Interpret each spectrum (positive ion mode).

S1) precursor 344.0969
344.0951	0.08 C14H18NO9+ (precursor)
303.0752	0.03
303.0405	0.04
302.0384	0.05
285.0641	0.03
275.0794	0.08
274.0445	0.05
263.0542	0.03
257.0693	0.10
235.0598	0.03
173.0441	0.15 C7H9O5+ (loss of C7H9NO4)
156.0371	0.06
155.0335	1.00 C7H7O4+ (loss of C7H11NO5)
137.0232	0.25 C7H5O3+
127.0387	0.28 C6H7O3+
109.0282	0.46 C6H5O2+
99.0440	0.03
89.0594	0.04
85.0284	0.03
81.0334	0.65 C5H5O+
71.0491	0.03
ID: Likely formula C14H14O9 ([M+NH4]+, ion C14H18NO9+). Retention time: 2.2 min.

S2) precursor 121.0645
121.0645	0.36 C8H9O+ (precursor)
105.0445	0.11
95.0488	0.54 C6H7O+ (loss of C2H2)
94.0729	0.04
93.0696	0.70 C7H9+ (loss of CO)
92.0573	0.05
91.0540	1.00 C7H7+ (loss of CH2O)
77.0383	0.05 C6H5+ (loss of C2H4O)
53.0388	0.21 C4H5+ (loss of C4H4O)
ID: Composition C8H9O+; not identified further. Class: Benzene and substituted derivatives. Retention time: 2.3 min.

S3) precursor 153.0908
153.0907	0.50 C9H13O2+ (precursor)
135.0802	0.20 C9H11O+ (loss of H2O)
125.0959	0.12 C8H13O+ (loss of CO)
125.0596	0.05 C7H9O2+ (loss of C2H4)
112.0472	0.05
111.9681	0.04
111.0801	0.11 C7H11O+ (loss of C2H2O)
111.0439	1.00 C6H7O2+ (loss of C3H6)
110.0599	0.13
109.0646	0.05 C7H9O+ (loss of C2H4O)
107.0854	0.43 C8H11+ (loss of CH2O2)
107.0490	0.03
95.0490	0.04 C6H7O+ (loss of C3H6O)
93.0697	0.10 C7H9+ (loss of C2H4O2)
93.0333	0.07 C6H5O+ (loss of C3H8O)
83.0490	0.15 C5H7O+ (loss of C4H6O)
81.0698	0.08 C6H9+ (loss of C3H4O2)
79.0541	0.12 C6H7+ (loss of C3H6O2)
69.0335	0.09 C4H5O+ (loss of C5H8O)
67.0542	0.30 C5H7+ (loss of C4H6O2)
ID: Composition C9H13O2+; not identified further. Retention time: 2.2 min.

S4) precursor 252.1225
252.1223	0.24 C13H18NO4+ (precursor)
207.1203	0.04
206.1171	0.71 C12H16NO2+ (loss of CH2O2)
193.1049	0.06
192.1014	1.00 C11H14NO2+ (loss of C2H4O2)
146.0960	0.58 C10H12N+ (loss of C3H6O4)
146.0597	0.05 C9H8NO+ (loss of C4H10O3)
121.0645	0.08 C8H9O+ (loss of C5H9NO3)
120.0805	0.13 C8H10N+ (loss of C5H8O4)
119.0727	0.04
ID: Likely formula C13H17NO4 ([M+H]+, ion C13H18NO4+). Class: Carboxylic acids and derivatives. Retention time: 2.3 min.
Possible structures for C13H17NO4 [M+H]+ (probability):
  COC(=O)C(C)NC(Cc1ccccc1)C(=O)O (in silico), p=10%
  1-methyl hydrogen 3-phenyl-2(s),2'(s)-iminodipropionate, COC(=O)C(Cc1ccccc1)NC(C)C(=O)O, p=8%
  CC(CC(=O)O)NC(Cc1ccccc1)C(=O)O (in silico), p=4%
  not listed, p=78%

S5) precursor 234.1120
234.1125	0.27 C13H16NO3+ (precursor)
217.0850	0.43 C13H13O3+ (loss of NH3)
217.0504	0.06
216.1015	0.49 C13H14NO2+ (loss of H2O)
207.0650	0.08
205.0851	0.04 C12H13O3+ (loss of CH3N)
198.0911	0.06 C13H12NO+ (loss of 2 H2O)
193.1392	0.06
193.0836	0.06
193.0484	0.05
191.0698	0.08 C11H11O3+ (loss of C2H5N)
189.0906	0.17 C12H13O2+ (loss of CH3NO)
189.0546	0.06 C11H9O3+ (loss of C2H7N)
188.1066	0.09 C12H14NO+ (loss of CH2O2)
188.0694	0.04
185.0599	0.06 C12H9O2+ (loss of CH7NO)
177.0906	0.05 C11H13O2+ (loss of C2H3NO)
175.0750	0.14 C11H11O2+ (loss of C2H5NO)
174.0909	0.13 C11H12NO+ (loss of C2H4O2)
162.0546	0.66 C9H8NO2+ (loss of C4H8O)
161.0960	0.08 C11H13O+ (loss of C2H3NO2)
147.0635	0.04
146.0598	1.00 C9H8NO+ (loss of C4H8O2)
145.1011	0.04
132.0442	0.19 C8H6NO+ (loss of C5H10O2)
89.0595	0.23
81.0696	0.05 C6H9+ (loss of C7H7NO3)
71.0491	0.14 C4H7O+ (loss of C9H9NO2)
ID: Composition C13H16NO3+; not identified further. Retention time: 2.2 min.

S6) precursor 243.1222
243.1213	0.04 C12H19O5+ (precursor)
225.1116	0.18 C12H17O4+ (loss of H2O)
211.0798	0.20
207.1011	0.30 C12H15O3+ (loss of 2 H2O)
202.0744	0.07
201.1116	0.08 C10H17O4+ (loss of C2H2O)
189.0907	0.08 C12H13O2+ (loss of 3 H2O)
183.1012	0.15 C10H15O3+ (loss of C2H4O2)
183.0651	0.05 C9H11O4+ (loss of C3H8O)
181.0844	0.06
179.1063	0.04 C11H15O2+ (loss of CH2O2 + H2O)
169.0490	0.06 C8H9O4+ (loss of C4H10O)
165.0906	0.14 C10H13O2+ (loss of C2H6O3)
165.0543	0.05 C9H9O3+ (loss of C3H10O2)
163.0737	0.04
161.0957	0.10 C11H13O+ (loss of CH6O4)
157.0492	1.00 C7H9O4+ (loss of C5H10O)
155.1064	0.04 C9H15O2+ (loss of C3H4O3)
151.0723	0.08
147.0801	0.11 C10H11O+ (loss of C2H8O4)
139.0387	0.07 C7H7O3+ (loss of C5H12O2)
137.0958	0.07 C9H13O+ (loss of C3H6O4)
123.0437	0.06 C7H7O2+ (loss of C5H12O3)
121.1009	0.04
121.0645	0.07 C8H9O+ (loss of C4H10O4)
119.0853	0.07 C9H11+ (loss of C3H8O5)
93.0697	0.05 C7H9+ (loss of C5H10O5)
79.0541	0.07 C6H7+ (loss of C6H12O5)
ID: Composition C12H19O5+; not identified further. Retention time: 2.4 min.

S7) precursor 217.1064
217.1046	0.33 C10H17O5+ (precursor)
200.0993	0.16
199.0962	1.00 C10H15O4+ (loss of H2O)
194.9824	0.11
194.9434	0.08
182.0890	0.07
181.0856	0.39 C10H13O3+ (loss of 2 H2O)
176.9715	0.18
174.0899	0.07
171.1014	0.26 C9H15O3+ (loss of CH2O2)
163.0750	0.31 C10H11O2+ (loss of 3 H2O)
154.0941	0.06
153.0907	0.71 C9H13O2+ (loss of CH2O2 + H2O)
137.0959	0.19 C9H13O+ (loss of CH4O4)
136.0835	0.06
135.0802	0.64 C9H11O+ (loss of CH6O4)
132.0442	0.18
125.0958	0.29 C8H13O+ (loss of C2H4O4)
121.0642	0.07 C8H9O+ (loss of C2H8O4)
117.0695	0.06 C9H9+ (loss of CH8O5)
109.1010	0.11 C8H13+ (loss of C2H4O5)
109.0646	0.08 C7H9O+ (loss of C3H8O4)
107.0854	0.35 C8H11+ (loss of C2H6O5)
95.0854	0.11 C7H11+ (loss of C3H6O5)
95.0490	0.13 C6H7O+ (loss of C4H10O4)
93.0697	0.28 C7H9+ (loss of C3H8O5)
81.0698	0.07 C6H9+ (loss of C4H8O5)
79.0540	0.07 C6H7+ (loss of C4H10O5)
ID: Likely formula C10H16O5 ([M+H]+, ion C10H17O5+). Retention time: 2.1 min.

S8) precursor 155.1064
155.1063	0.30 C9H15O2+ (precursor)
137.0958	0.27 C9H13O+ (loss of H2O)
137.0231	0.28
131.9740	0.42
128.1067	0.10
127.0387	0.18
119.0853	0.14 C9H11+ (loss of 2 H2O)
113.9634	0.68
112.0835	0.06
111.0802	1.00 C7H11O+ (loss of C2H4O)
109.1010	0.58 C8H13+ (loss of CH2O2)
109.0646	0.06 C7H9O+ (loss of C2H6O)
109.0282	0.36
99.0438	0.09 C5H7O2+ (loss of C4H8)
97.0646	0.08 C6H9O+ (loss of C3H6O)
95.0853	0.23 C7H11+ (loss of C2H4O2)
95.0489	0.06 C6H7O+ (loss of C3H8O)
93.0697	0.25 C7H9+ (loss of C2H6O2)
91.0540	0.07 C7H7+ (loss of C2H8O2)
90.9475	0.12
81.0697	0.10 C6H9+ (loss of C3H6O2)
81.0334	0.13 C5H5O+ (loss of C4H10O)
79.0541	0.07 C6H7+ (loss of C3H8O2)
72.9370	0.28
71.0490	0.19 C4H7O+ (loss of C5H8O)
67.0542	0.39 C5H7+ (loss of C4H8O2)
59.0493	0.06 C3H7O+ (loss of C6H8O)
58.0653	0.08
ID: Composition C9H15O2+; not identified further. Retention time: 2.1 min.
Possible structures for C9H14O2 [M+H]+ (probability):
  CC1=C(O)C(=O)CC(C)(C)C1, p=7%
  4-propan-2-ylcyclohexane-1,3-dione, CC(C)C1CCC(=O)CC1=O, p=5%
  10-oxatricyclo[4.3.1.01,6]decan-8-ol, OC1CC23CCCCC2(C1)O3, p=4%
  1-[(2S,5S)-5-ethenyl-5-methyloxolan-2-yl]ethan-1-one, C=CC1(C)CCC(C(C)=O)O1, p=4%
  not listed, p=80%

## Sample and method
Species: Alternaria
Instrument: Q Exactive
Extract: ethyl acetate
Method: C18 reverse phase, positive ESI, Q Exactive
Time: 3 weeks
Material: fungal culture extract
Project: Chemical and Genetic Fungal Diversity
Tags: LCMS, ALTERNARIA
